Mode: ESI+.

add_spectrum(title=1, selectedIonMz=400.1605, precursorCharge="1+", x=np.array([383.1331, 365.1614, 365.1236, 347.1501, 347.1128, 337.1290, 329.1389, 319.1545, 319.1182, 305.1023, 301.1439, 301.1074, 291.1235, 287.0919, 273.1127, 259.0969, 245.1172, 213.0914]), i=np.array([51, 41, 100, 44, 59, 38, 23, 24, 53, 28, 36, 34, 19, 22, 30, 28, 19, 20]), label=["C18H23O9+ (NH3 lost)", "", "C18H21O8+ (H2O + NH3 lost)", "", "C18H19O7+ (2 H2O + NH3 lost)", "C17H21O7+ (CH5NO2 lost)", "", "", "C17H19O6+ (CH7NO3 lost)", "C16H17O6+ (C2H9NO3 lost)", "", "C17H17O5+ (CH9NO4 lost)", "C16H19O5+", "C16H15O5+", "C16H17O4+", "C15H15O4+", "C15H17O3+", "C14H13O2+"])
Ion C18H26NO9+, likely [M+NH4]+ of C18H22O9; structure open. Observed at 3.9 min.

add_spectrum(title=2, selectedIonMz=323.1604, precursorCharge="1+", x=np.array([323.1614, 306.1348, 305.1494, 305.1123, 291.1342, 291.0984, 277.1133, 273.1237, 263.1390, 263.1020, 245.1279, 232.0971, 231.1125, 182.0813, 150.0549, 124.0758, 109.0649, 108.0445]), i=np.array([100, 7, 31, 15, 37, 10, 5, 32, 12, 5, 7, 5, 6, 31, 6, 6, 5, 8]), label=["C16H23N2O5+ precursor", "C16H20NO5+ (NH3 lost)", "C16H21N2O4+ (H2O lost)", "", "C15H19N2O4+ (CH4O lost)", "", "", "C15H17N2O3+ (CH6O2 lost)", "C14H19N2O3+ (C2H4O2 lost)", "C13H15N2O4+ (C3H8O lost)", "C14H17N2O2+ (C2H6O3 lost)", "C13H14NO3+ (C3H9NO2 lost)", "C13H15N2O2+ (C3H8O3 lost)", "C9H12NO3+", "C8H8NO2+", "C7H10NO+", "C7H9O+", "C6H6NO+"])
Composition C16H23N2O5+; not identified further. Observed at 3.9 min.

add_spectrum(title=3, selectedIonMz=213.1122, precursorCharge="1+", x=np.array([213.1131, 195.1017, 177.0911, 167.1068, 155.0703, 153.0911, 153.0551, 149.0962, 137.0598, 135.0805, 125.0962, 121.0648, 111.0805, 109.0649, 107.0856, 95.0492, 93.0699, 91.0543]), i=np.array([4, 8, 22, 4, 3, 29, 4, 14, 9, 16, 5, 3, 3, 100, 45, 4, 19, 4]), label=["C11H17O4+ precursor", "C11H15O3+ (H2O lost)", "C11H13O2+ (2 H2O lost)", "", "", "C9H13O2+ (C2H4O2 lost)", "C8H9O3+ (C3H8O lost)", "C10H13O+ (CH2O2 + H2O lost)", "C8H9O2+ (C3H8O2 lost)", "C9H11O+ (C2H6O3 lost)", "C8H13O+ (C3H4O3 lost)", "", "", "C7H9O+", "C8H11+", "", "C7H9+", ""])
Composition C11H17O4+; not identified further. Observed at 4.0 min.

add_spectrum(title=4, selectedIonMz=430.1714, precursorCharge="1+", x=np.array([413.1446, 395.1335, 377.1613, 377.1236, 367.1396, 363.1082, 359.1124, 349.1286, 345.0973, 335.1133, 331.1550, 331.1181, 317.1024, 303.1232, 289.1075, 285.1127, 271.0971, 243.1018]), i=np.array([38, 100, 29, 73, 36, 32, 34, 69, 26, 42, 25, 47, 41, 37, 35, 28, 31, 26]), label=["C19H25O10+ (NH3 lost)", "C19H23O9+ (H2O + NH3 lost)", "", "C19H21O8+ (2 H2O + NH3 lost)", "C18H23O8+ (CH5NO2 lost)", "C18H19O8+ (CH9NO2 lost)", "C19H19O7+ (H9NO3 lost)", "C18H21O7+ (CH7NO3 lost)", "C18H17O7+ (CH11NO3 lost)", "C17H19O7+ (C2H9NO3 lost)", "", "C18H19O6+ (CH9NO4 lost)", "C17H17O6+", "C17H19O5+", "C16H17O5+", "C17H17O4+", "C16H15O4+", ""])
Composition C19H28NO10+; not identified further. Observed at 4.0 min.

add_spectrum(title=5, selectedIonMz=290.1599, precursorCharge="1+", x=np.array([273.1327, 255.1225, 237.1122, 227.1278, 185.1173, 177.1023, 169.0860, 167.1068, 160.0758, 157.1225, 139.1118, 127.0754, 123.1169, 123.0805, 121.1012, 111.0441, 109.0649, 101.0598]), i=np.array([6, 5, 5, 28, 7, 7, 100, 13, 6, 4, 12, 24, 3, 7, 8, 11, 18, 15]), label=["C13H21O6+ (NH3 lost)", "C13H19O5+ (H2O + NH3 lost)", "C13H17O4+ (2 H2O + NH3 lost)", "C12H19O4+ (CH5NO2 lost)", "C10H17O3+", "", "C9H13O3+", "C10H15O2+", "C10H10NO+", "C9H17O2+", "C9H15O+", "C7H11O2+", "", "C8H11O+", "C9H13+", "C6H7O2+", "C7H9O+", "C5H9O2+"])
Composition C13H24NO6+; not identified further. Observed at 4.0 min.

add_spectrum(title=6, selectedIonMz=309.1446, precursorCharge="1+", x=np.array([309.1465, 292.1179, 291.1712, 291.1331, 277.1547, 277.1189, 274.1075, 264.1230, 249.1246, 246.1128, 235.1095, 218.1179, 201.0910, 172.0607, 147.1169, 124.0758, 121.0649, 120.0809]), i=np.array([100, 47, 20, 27, 11, 34, 11, 10, 29, 47, 17, 29, 9, 10, 12, 9, 18, 14]), label=["C15H21N2O5+ precursor", "C15H18NO5+ (NH3 lost)", "", "", "", "C14H17N2O4+ (CH4O lost)", "C15H16NO4+ (H2O + NH3 lost)", "C14H18NO4+ (CH3NO lost)", "C13H17N2O3+ (C2H4O2 lost)", "C14H16NO3+ (CH5NO2 lost)", "", "C13H16NO2+ (C2H5NO3 lost)", "C13H13O2+", "C7H10NO4+", "C11H15+", "C7H10NO+", "C8H9O+", "C8H10N+"])
Composition C15H21N2O5+; not identified further. Observed at 3.9 min.

add_spectrum(title=7, selectedIonMz=414.1762, precursorCharge="1+", x=np.array([414.1734, 397.1513, 397.1125, 379.1400, 379.1014, 361.1288, 351.1452, 351.1078, 343.1181, 333.1338, 333.0971, 319.1185, 315.1230, 301.1076, 287.1282, 273.1127, 169.0497, 141.0550]), i=np.array([39, 51, 33, 100, 72, 81, 37, 34, 34, 65, 40, 30, 52, 37, 30, 35, 29, 29]), label=["C19H28NO9+ precursor", "", "", "C19H23O8+ (H2O + NH3 lost)", "", "C19H21O7+ (2 H2O + NH3 lost)", "C18H23O7+ (CH5NO2 lost)", "C17H19O8+ (C2H9NO lost)", "C19H19O6+ (H9NO3 lost)", "C18H21O6+ (CH7NO3 lost)", "C17H17O7+ (C2H11NO2 lost)", "C17H19O6+ (C2H9NO3 lost)", "C18H19O5+ (CH9NO4 lost)", "C17H17O5+", "C17H19O4+", "C16H17O4+", "C8H9O4+", "C7H9O3+"])
Ion C19H28NO9+, likely [M+NH4]+ of C19H24O9; structure open. Observed at 3.9 min.

add_spectrum(title=8, selectedIonMz=430.1715, precursorCharge="1+", x=np.array([430.1759, 413.1472, 395.1342, 377.1614, 377.1237, 367.1393, 363.1086, 359.1507, 359.1125, 349.1288, 335.1132, 331.1180, 317.1025, 303.1233, 289.1075, 285.1125, 271.0971, 243.1020]), i=np.array([23, 35, 100, 27, 74, 35, 29, 23, 37, 66, 39, 46, 35, 36, 30, 23, 32, 24]), label=["C19H28NO10+ precursor", "", "C19H23O9+ (H2O + NH3 lost)", "", "C19H21O8+ (2 H2O + NH3 lost)", "C18H23O8+ (CH5NO2 lost)", "C18H19O8+ (CH9NO2 lost)", "", "C19H19O7+ (H9NO3 lost)", "C18H21O7+ (CH7NO3 lost)", "C17H19O7+ (C2H9NO3 lost)", "C18H19O6+ (CH9NO4 lost)", "C17H17O6+", "C17H19O5+", "C16H17O5+", "C17H17O4+", "C16H15O4+", ""])
Composition C19H28NO10+; not identified further. Observed at 3.9 min.

add_spectrum(title=9, selectedIonMz=290.1599, precursorCharge="1+", x=np.array([273.1326, 272.1487, 255.1229, 237.1123, 227.1279, 185.1175, 169.0861, 167.1069, 163.0755, 139.1118, 135.0806, 127.0755, 125.0598, 123.0805, 121.1013, 111.0441, 109.0649, 101.0598]), i=np.array([15, 15, 15, 11, 22, 21, 100, 21, 12, 21, 14, 42, 11, 11, 13, 16, 24, 23]), label=["C13H21O6+ (NH3 lost)", "C13H22NO5+ (H2O lost)", "C13H19O5+ (H2O + NH3 lost)", "C13H17O4+ (2 H2O + NH3 lost)", "C12H19O4+ (CH5NO2 lost)", "C10H17O3+", "C9H13O3+", "C10H15O2+", "C10H11O2+", "C9H15O+", "C9H11O+", "C7H11O2+", "C7H9O2+", "C8H11O+", "C9H13+", "C6H7O2+", "C7H9O+", "C5H9O2+"])
Composition C13H24NO6+; not identified further. Observed at 3.8 min.

add_spectrum(title=10, selectedIonMz=388.1607, precursorCharge="1+", x=np.array([371.1320, 353.1604, 353.1236, 335.1496, 335.1129, 325.1287, 321.0975, 317.1393, 317.1023, 307.1179, 293.1025, 289.1437, 289.1075, 275.0919, 261.1128, 247.0967, 229.0863, 203.1070]), i=np.array([41, 29, 100, 38, 73, 44, 34, 26, 30, 63, 38, 24, 41, 37, 30, 33, 24, 24]), label=["", "", "C17H21O8+ (H2O + NH3 lost)", "", "C17H19O7+ (2 H2O + NH3 lost)", "C16H21O7+ (CH5NO2 lost)", "C16H17O7+ (CH9NO2 lost)", "", "C17H17O6+ (H9NO3 lost)", "C16H19O6+ (CH7NO3 lost)", "C15H17O6+ (C2H9NO3 lost)", "", "C16H17O5+ (CH9NO4 lost)", "C15H15O5+", "C15H17O4+", "C14H15O4+", "C14H13O3+", "C13H15O2+"])
Ion C17H26NO9+, likely [M+NH4]+ of C17H22O9; structure open. Observed at 4.0 min.

add_spectrum(title=11, selectedIonMz=442.1706, precursorCharge="1+", x=np.array([442.1716, 425.1453, 407.1339, 389.1622, 389.1236, 379.1407, 361.1288, 347.1139, 343.1180, 329.1027, 315.1233, 283.0969, 273.1132, 201.0756, 169.0500, 141.0554, 111.0443, 75.0444]), i=np.array([47, 48, 100, 25, 74, 42, 63, 35, 46, 26, 32, 23, 23, 55, 40, 28, 24, 24]), label=["C20H28NO10+ precursor", "C20H25O10+ (NH3 lost)", "C20H23O9+ (H2O + NH3 lost)", "", "C20H21O8+ (2 H2O + NH3 lost)", "", "C19H21O7+ (CH7NO3 lost)", "C18H19O7+ (C2H9NO3 lost)", "C19H19O6+ (CH9NO4 lost)", "C18H17O6+", "C18H19O5+", "C17H15O4+", "C16H17O4+", "C9H13O5+", "C8H9O4+", "C7H9O3+", "C6H7O2+", "C3H7O2+"])
Best ion formula, uncertain: C20H28NO10+. Observed at 3.9 min.

add_spectrum(title=12, selectedIonMz=293.1497, precursorCharge="1+", x=np.array([293.1510, 276.1228, 275.1388, 275.1054, 261.1238, 261.0865, 258.1119, 249.1602, 248.1283, 247.1440, 233.1307, 230.1176, 219.1148, 204.1386, 202.1228, 176.1072, 124.0758, 109.0648]), i=np.array([100, 10, 13, 4, 19, 3, 3, 7, 13, 9, 5, 3, 5, 16, 8, 9, 5, 3]), label=["C15H21N2O4+ precursor", "C15H18NO4+ (NH3 lost)", "C15H19N2O3+ (H2O lost)", "", "C14H17N2O3+ (CH4O lost)", "", "C15H16NO3+ (H2O + NH3 lost)", "C14H21N2O2+ (CO2 lost)", "C14H18NO3+ (CH3NO lost)", "C14H19N2O2+ (CH2O2 lost)", "", "C14H16NO2+ (CH5NO2 lost)", "", "C13H18NO+ (C2H3NO3 lost)", "C13H16NO+ (C2H5NO3 lost)", "C11H14NO+", "C7H10NO+", "C7H9O+"])
Composition C15H21N2O4+; not identified further. Observed at 3.9 min.

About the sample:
Acquired on: Q Exactive
Study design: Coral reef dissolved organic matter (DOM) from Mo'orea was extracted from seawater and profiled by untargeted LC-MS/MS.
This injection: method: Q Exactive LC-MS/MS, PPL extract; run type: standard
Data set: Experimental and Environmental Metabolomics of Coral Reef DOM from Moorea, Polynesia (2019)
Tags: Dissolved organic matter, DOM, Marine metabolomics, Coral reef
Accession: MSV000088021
